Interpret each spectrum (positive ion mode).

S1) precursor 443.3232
small	312.228 [C16H30N3O3+],267.206,249.160,245.186 [C12H25N2O3+],232.174,227.176 [C12H23N2O2+],217.156,214.164,212.148,199.181,197.129,186.169,169.134 [C9H17N2O+],137.060,136.076 [C8H10NO+],133.086,132.102 [C6H14NO2+],120.081,109.101,109.065,95.050,93.070,89.060,87.100,87.044 [C4H7O2+],73.085,70.066 [C4H8N+],69.070,55.055 [C4H7+]
large	231.171 [C11H23N2O3+],213.160 [C11H21N2O2+],199.144 [C10H19N2O2+],185.165 [C10H21N2O+],171.150 [C9H19N2O+],86.097 [C5H12N+],72.081 [C4H10N+]
ID: C22H43N4O5+; most likely C22H42N4O5 as [M+H]+. No structure assigned. It comes off at 137 s.

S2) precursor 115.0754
small	80.035,74.931,74.068,72.081,72.028,70.065,69.070,59.050,56.965,56.058
large	115.075 [C6H11O2+ (precursor)],83.049 [C5H7O+ (loss of CH4O)],73.065 [C4H9O+ (loss of C2H2O)],71.029,55.055 [C4H7+ (loss of C2H4O2)]
ID: The ion is C6H11O2+. It comes off at 146 s.

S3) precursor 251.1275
small	237.040,191.107 [C12H15O2+ (loss of C2H4O2)],175.112 [C12H15O+ (loss of C2H4O3)],151.112 [C10H15O+],151.076 [C9H11O2+],149.096 [C10H13O+],135.081 [C9H11O+],125.096 [C8H13O+],117.070 [C9H9+],111.081 [C7H11O+],109.101 [C8H13+],109.065 [C7H9O+],99.044 [C5H7O2+],95.086 [C7H11+],91.054 [C7H7+],81.034 [C5H5O+],79.054 [C6H7+]
large	251.127 [C14H19O4+ (precursor)],233.153,233.118 [C14H17O3+ (loss of H2O)],195.066 [C10H11O4+ (loss of C4H8)],187.111 [C13H15O+ (loss of CH2O2 + H2O)],173.096 [C12H13O+ (loss of C2H6O3)],169.122 [C10H17O2+ (loss of C4H2O2)],145.101 [C11H13+],133.101 [C10H13+],131.086 [C10H11+],123.080 [C8H11O+],121.065 [C8H9O+],119.086 [C9H11+],107.086 [C8H11+],105.070 [C8H9+],95.049 [C6H7O+],93.070 [C7H9+],85.065 [C5H9O+],81.070 [C6H9+]
ID: C14H19O4+; most likely C14H18O4 as [M+H]+. No structure assigned. It comes off at 138 s.

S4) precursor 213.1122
small	195.138,195.102,177.091 [C11H13O2+ (loss of 2 H2O)],167.107 [C10H15O2+ (loss of CH2O2)],153.091,150.100,135.081,125.096,125.060 [C7H9O2+ (loss of C4H8O2)],122.105,121.065,111.044 [C6H7O2+],107.049 [C7H7O+],105.070 [C8H9+],99.044,97.101,97.065 [C6H9O+],97.029 [C5H5O2+],95.086 [C7H11+],95.049 [C6H7O+],91.054 [C7H7+],83.086 [C6H11+],83.049 [C5H7O+],79.054 [C6H7+],71.049 [C4H7O+],69.070 [C5H9+],67.055 [C5H7+],55.055 [C4H7+],55.018 [C3H3O+]
large	213.112 [C11H17O4+ (precursor)],149.096 [C10H13O+ (loss of CH2O2 + H2O)],131.086 [C10H11+ (loss of CH6O4)],121.101,107.086 [C8H11+],93.070 [C7H9+],81.070 [C6H9+]
ID: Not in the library, but it fragments like FA 12:2;O2 offset by -16.0313 = -CH4. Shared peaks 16, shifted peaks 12. Formula C11H16O4, [M+H]+. The scaffold is a hypothesis. It comes off at 147 s.

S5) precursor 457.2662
small	457.269 [C21H37N4O7+ (precursor)],345.183,342.202,326.172 [C15H24N3O5+],247.130 [C10H19N2O5+],231.098,230.158,228.135,214.119,211.146 [C11H19N2O2+],200.139 [C9H18N3O2+],186.125,185.093 [C8H13N2O3+],183.149 [C10H19N2O+],183.113 [C9H15N2O2+],156.102,151.076,141.103 [C7H13N2O+],132.102,120.081,109.101,102.092,87.100,87.044,81.034,72.081 [C4H10N+],71.069,69.070
large	344.182 [C15H26N3O6+],229.155 [C11H21N2O3+],229.120 [C10H17N2O4+],213.087 [C9H13N2O4+],201.124 [C9H17N2O3+],116.071 [C5H10NO2+],86.097 [C5H12N+],70.066 [C4H8N+]
ID: C21H37N4O7+; most likely C21H36N4O7 as [M+H]+. No structure assigned. It comes off at 127 s.

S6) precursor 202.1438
small	171.122,171.102,157.123,152.107 [C9H14NO+ (loss of CH6O2)],143.085,142.123 [C8H16NO+ (loss of C2H4O2)],124.112 [C8H14N+ (loss of C2H6O3)],123.080,119.086,111.081,109.101,105.070,101.060,95.086,93.070 [C7H9+],91.054,86.097,86.060,83.086 [C6H11+],83.049,81.070 [C6H9+],79.054 [C6H7+],72.081,69.070,69.034 [C4H5O+],67.055 [C5H7+],59.050 [C3H7O+],57.070,56.965,55.055 [C4H7+]
large	170.118 [C9H16NO2+ (loss of CH4O)],153.091 [C9H13O2+ (loss of CH7NO)],135.081 [C9H11O+ (loss of CH9NO2)],125.096 [C8H13O+ (loss of C2H7NO2)],107.086 [C8H11+ (loss of C2H9NO3)],97.101 [C7H13+]
ID: C10H20NO3+; most likely C10H19NO3 as [M+H]+. No structure assigned. Likely class: Fatty Acyls. It comes off at 147 s.
Candidates for C10H19NO3 [M+H]+, with the chance of each: methyl 9-amino-9-oxononanoate, COC(=O)CCCCCCCC(N)=O 0.42; 10-amino-10-oxodecanoic acid, NC(=O)CCCCCCCCC(=O)O 0.03; 8-amino-3,6-dimethyl-8-oxooctanoic acid, CC(CCC(C)CC(=O)O)CC(N)=O 0.03; none of these 0.52

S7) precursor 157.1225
small	157.122 [C9H17O2+ (precursor)],140.115,130.065,129.070,125.003,122.105,111.117 [C8H15+ (loss of CH2O2)],106.992,101.060,99.081,97.008,85.065,83.086,83.049 [C5H7O+ (loss of C4H10O)],82.073,74.931,73.065,71.049,70.074,69.034,67.055 [C5H7+ (loss of C4H10O2)],59.050,57.070 [C4H9+],57.034 [C3H5O+],56.965,55.018 [C3H3O+]
large	139.112 [C9H15O+ (loss of H2O)],121.101,97.101 [C7H13+ (loss of C2H4O2)],97.065 [C6H9O+ (loss of C3H8O)],95.086 [C7H11+ (loss of C2H6O2)],93.070 [C7H9+ (loss of C2H8O2)],81.070 [C6H9+ (loss of C3H8O2)],79.054 [C6H7+ (loss of C3H10O2)],69.070 [C5H9+ (loss of C4H8O2)],55.055 [C4H7+]
ID: The ion is C9H17O2+. Likely class: Lactones. It comes off at 144 s.

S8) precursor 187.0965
small	163.941,142.159,137.060 [C8H9O2+ (loss of CH6O2)],135.945,133.102,131.086,128.951,123.946,123.117,119.975,109.101,109.065,107.086,95.086,91.054,90.948,88.022,87.044 [C4H7O2+],85.065,84.960,84.053,83.086,81.070 [C6H9+],79.055,70.037,67.055 [C5H7+],60.056,59.050,57.070,56.965,55.935,55.019
large	101.060 [C5H9O2+ (loss of C4H6O2)],83.049 [C5H7O+],69.034 [C4H5O+],55.055 [C4H7+]
ID: The ion is C9H15O4+. It comes off at 146 s.

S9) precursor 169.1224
small	151.112,151.076,150.091,142.123,137.060,128.115,128.019,124.046,123.080 [C8H11O+ (loss of C2H6O)],112.084,110.104,109.065 [C7H9O+ (loss of C3H8O)],107.086,105.070 [C8H9+ (loss of C2H8O2)],100.076,95.086 [C7H11+ (loss of C3H6O2)],95.049,93.070,91.054,86.060,85.065,83.086,81.070 [C6H9+ (loss of C4H8O2)],79.054,71.049 [C4H7O+ (loss of C6H10O)],69.070 [C5H9+],67.055 [C5H7+],57.070 [C4H9+],56.965,55.055
large	169.122 [C10H17O2+ (precursor)],127.112 [C8H15O+ (loss of C2H2O)],111.081 [C7H11O+ (loss of C3H6O)],109.101 [C8H13+ (loss of C2H4O2)],72.081,58.066
ID: C10H17O2+; most likely C10H16O2 as [M+H]+. No structure assigned. It comes off at 126 s.

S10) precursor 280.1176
small	280.119 [C14H18NO5+ (precursor)],263.127,234.113 [C13H16NO3+ (loss of CH2O2)],217.123,163.079,149.097,145.050 [C6H9O4+],144.066 [C6H10NO3+],137.096,137.060,135.080,131.086,131.054,123.081,121.101,121.065,120.081 [C8H10N+],119.086,111.044,109.065,107.086,105.070,95.086,95.049,93.070,86.097,83.049,81.070,79.055,56.050
large	162.076 [C6H12NO4+],130.050 [C5H8NO3+],116.071 [C5H10NO2+],98.060 [C5H8NO+],91.054 [C7H7+],84.045 [C4H6NO+]
ID: C14H18NO5+; most likely C14H17NO5 as [M+H]+. No structure assigned. It comes off at 143 s.
Candidates for C14H17NO5 [M+H]+, with the chance of each: 5-methoxy-5-oxo-2-[(2-phenylacetyl)amino]pentanoic acid, COC(=O)CCC(NC(=O)Cc1ccccc1)C(=O)O 0.10; 2-[(2-phenylacetyl)amino]hexanedioic acid, O=C(O)CCCC(NC(=O)Cc1ccccc1)C(=O)O 0.06; none of these 0.84

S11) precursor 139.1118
small	122.105,121.065,116.972,116.965,116.002,111.117 [C8H15+ (loss of CO)],111.080,105.070,97.992,97.101 [C7H13+ (loss of C2H2O)],96.089,96.044,95.049 [C6H7O+ (loss of C3H8)],94.073,91.054,83.086 [C6H11+ (loss of C3H4O)],83.049 [C5H7O+ (loss of C4H8)],82.074,74.097,71.050,70.073,69.034 [C4H5O+ (loss of C5H10)],57.070,57.034 [C3H5O+ (loss of C6H10)],55.018 [C3H3O+ (loss of C6H12)]
large	139.112 [C9H15O+ (precursor)],121.101,97.065 [C6H9O+ (loss of C3H6)],95.086 [C7H11+ (loss of C2H4O)],93.070 [C7H9+ (loss of C2H6O)],81.070 [C6H9+ (loss of C3H6O)],79.054 [C6H7+ (loss of C3H8O)],69.070 [C5H9+ (loss of C4H6O)],67.055 [C5H7+ (loss of C4H8O)],56.965,55.055 [C4H7+ (loss of C5H8O)]
ID: The ion is C9H15O+. It comes off at 143 s.

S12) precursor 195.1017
small	136.048,69.070 [C5H9+]
large	195.101 [C11H15O3+ (precursor)],177.091 [C11H13O2+ (loss of H2O)],177.055,163.076 [C10H11O2+ (loss of CH4O)],159.081 [C11H11O+ (loss of 2 H2O)],155.070 [C8H11O3+ (loss of C3H4)],153.091 [C9H13O2+ (loss of C2H2O)],149.096 [C10H13O+ (loss of CH2O2)],139.075 [C8H11O2+ (loss of C3H4O)],138.091,135.081 [C9H11O+ (loss of C2H4O2)],135.044 [C8H7O2+ (loss of C3H8O)],131.086 [C10H11+ (loss of CH2O2 + H2O)],125.096 [C8H13O+ (loss of C3H2O2)],122.097,121.101,121.065 [C8H9O+ (loss of C3H6O2)],121.029 [C7H5O2+ (loss of C4H10O)],117.070 [C9H9+ (loss of C2H6O3)],111.044 [C6H7O2+ (loss of C5H8O)],109.065 [C7H9O+ (loss of C4H6O2)],107.086 [C8H11+ (loss of C3H4O3)],107.049 [C7H7O+ (loss of C4H8O2)],105.070 [C8H9+ (loss of C3H6O3)],95.049 [C6H7O+],93.070 [C7H9+],91.054 [C7H7+],89.060,81.070 [C6H9+],81.034 [C5H5O+],79.054 [C6H7+],67.055 [C5H7+],58.066,57.034 [C3H5O+]
ID: The ion is C11H15O3+. It comes off at 130 s.

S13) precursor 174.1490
small	174.149 [C9H20NO2+ (precursor)],158.126,156.139 [C9H18NO+ (loss of H2O)],151.938,150.014,109.101,95.086,81.070,77.006,69.070,57.070 [C4H9+],56.965
large	157.123 [C9H17O2+ (loss of NH3)],113.096 [C7H13O+ (loss of C2H7NO)],85.101 [C6H13+ (loss of C3H7NO2)],62.061 [C2H8NO+]
ID: C9H20NO2+; most likely C9H19NO2 as [M+H]+. No structure assigned. It comes off at 142 s.
Candidates for C9H19NO2 [M+H]+, with the chance of each: N-(2-hydroxyethyl)heptanamide, CCCCCCC(=O)NCCO 0.18; 2-aminoethyl heptanoate, CCCCCCC(=O)OCCN 0.13; none of these 0.69

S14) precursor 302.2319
small	284.222 [C16H30NO3+ (loss of H2O)],242.165,200.166 [C11H22NO2+],182.155 [C11H20NO+],167.107,163.076 [C10H11O2+],161.096 [C11H13O+],157.076,149.096 [C10H13O+],137.096 [C9H13O+],137.060 [C8H9O2+],135.080 [C9H11O+],125.096 [C8H13O+],121.101,119.086 [C9H11+],115.087,109.101 [C8H13+],102.091 [C5H12NO+],99.080 [C6H11O+],93.070 [C7H9+],85.065 [C5H9O+],83.086 [C6H11+],79.054 [C6H7+],71.050 [C4H7O+],69.070 [C5H9+],67.055 [C5H7+]
large	267.195 [C16H27O3+ (loss of H2O + NH3)],202.144 [C10H20NO3+],184.134 [C10H18NO2+],166.123 [C10H16NO+],130.123 [C7H16NO+],116.107 [C6H14NO+],107.086 [C8H11+],95.086 [C7H11+],86.097 [C5H12N+],81.070 [C6H9+]
ID: Best ion formula, uncertain: C16H32NO4+. It comes off at 148 s.

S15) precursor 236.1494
small	219.123,217.126,187.097,169.086,120.074,116.079,105.055 [C4H9O3+],102.063,83.049 [C5H7O+],69.070,69.034
large	133.086 [C6H13O3+],119.070 [C5H11O3+],115.076 [C6H11O2+],101.060 [C5H9O2+],87.044 [C4H7O2+],73.065 [C4H9O+],59.050 [C3H7O+],55.055 [C4H7+]
ID: The ion is C10H22NO5+. It comes off at 145 s.

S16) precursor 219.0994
small	202.122,201.129,201.112,201.091,190.953,183.101 [C10H15O3+ (loss of CHNa)],173.098,172.943,172.097,169.085 [C9H13O3+ (loss of C2H3Na)],159.080 [C11H11O+ (loss of H5NaO2)],155.107 [C9H15O2+ (loss of C2HNaO)],145.101 [C11H13+ (loss of H3NaO3)],141.091 [C8H13O2+ (loss of C3H3NaO)],137.096 [C9H13O+ (loss of C2H3NaO2)],137.060 [C8H9O2+ (loss of C3H7NaO)],133.065 [C9H9O+ (loss of C2H7NaO2)],131.086 [C10H11+ (loss of CH5NaO3)],119.086 [C9H11+],109.065 [C7H9O+],109.028 [C6H5O2+],107.086 [C8H11+],107.049 [C7H7O+],105.070 [C8H9+],104.034,91.054 [C7H7+],87.044 [C4H7O2+],81.034 [C5H5O+],79.054 [C6H7+],69.070 [C5H9+],56.965
large	219.099 [C11H16NaO3+ (precursor)],151.076 [C9H11O2+ (loss of C2H5NaO)],123.081 [C8H11O+ (loss of C3H5NaO2)],95.086 [C7H11+],81.070 [C6H9+]
ID: The ion is C11H16NaO3+. This ion alone may not settle the call. It comes off at 132 s.

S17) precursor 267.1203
small	249.148,249.111 [C12H18NaO4+ (loss of H2O)],235.095 [C11H16NaO4+ (loss of CH4O)],231.138,203.143,193.085,189.128,151.076 [C9H11O2+],149.097 [C10H13O+],147.117 [C11H15+],147.081 [C10H11O+],145.102 [C11H13+],137.096 [C9H13O+],135.081 [C9H11O+],133.101 [C10H13+],133.065 [C9H9O+],123.081 [C8H11O+],121.101,121.065 [C8H9O+],119.086 [C9H11+],111.081 [C7H11O+],109.101 [C8H13+],109.065 [C7H9O+],107.086 [C8H11+],105.070 [C8H9+],95.086 [C7H11+],95.049 [C6H7O+],93.070 [C7H9+],91.054 [C7H7+],81.070 [C6H9+],79.055 [C6H7+],69.070 [C5H9+],67.055 [C5H7+],55.055 [C4H7+]
large	267.120 [C12H20NaO5+ (precursor)],209.079 [C9H14NaO4+ (loss of C3H6O)]
ID: C12H20NaO5+; most likely C12H20O5 as [M+Na]+. No structure assigned. It comes off at 145 s.

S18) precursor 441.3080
small	441.302,328.223 [C16H30N3O4+],326.243,231.170 [C11H23N2O3+],230.158,227.176,215.139 [C10H19N2O3+],212.149,211.145 [C11H19N2O2+],199.180,197.129 [C10H17N2O2+],184.153,183.149 [C10H19N2O+],169.133 [C9H17N2O+],166.086,140.107,137.060,133.086,121.065,120.081,109.101,102.092,95.049,93.070,89.060,87.100,81.070,71.069,69.070
large	229.155 [C11H21N2O3+],213.160,185.165 [C10H21N2O+],116.071 [C5H10NO2+],86.097 [C5H12N+],72.081 [C4H10N+],70.065 [C4H8N+]
ID: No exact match. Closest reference: diprotin A, CCC(C)C(N)C(=O)N1CCCC1C(=O)NC(C(=O)O)C(C)CC ([M+H]+ 342.2387), shifted by +99.0684 (+C5H9NO). 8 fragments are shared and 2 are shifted. Formula C22H40N4O5, [M+H]+. The scaffold is a hypothesis. It comes off at 131 s.

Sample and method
Source given for the study: environmental samples
Mass spectrometer: Q Exactive
Preparation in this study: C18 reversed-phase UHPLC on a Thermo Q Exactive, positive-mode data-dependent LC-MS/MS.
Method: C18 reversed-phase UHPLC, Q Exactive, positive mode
Project: EMP 500 Metabolomics
Keywords: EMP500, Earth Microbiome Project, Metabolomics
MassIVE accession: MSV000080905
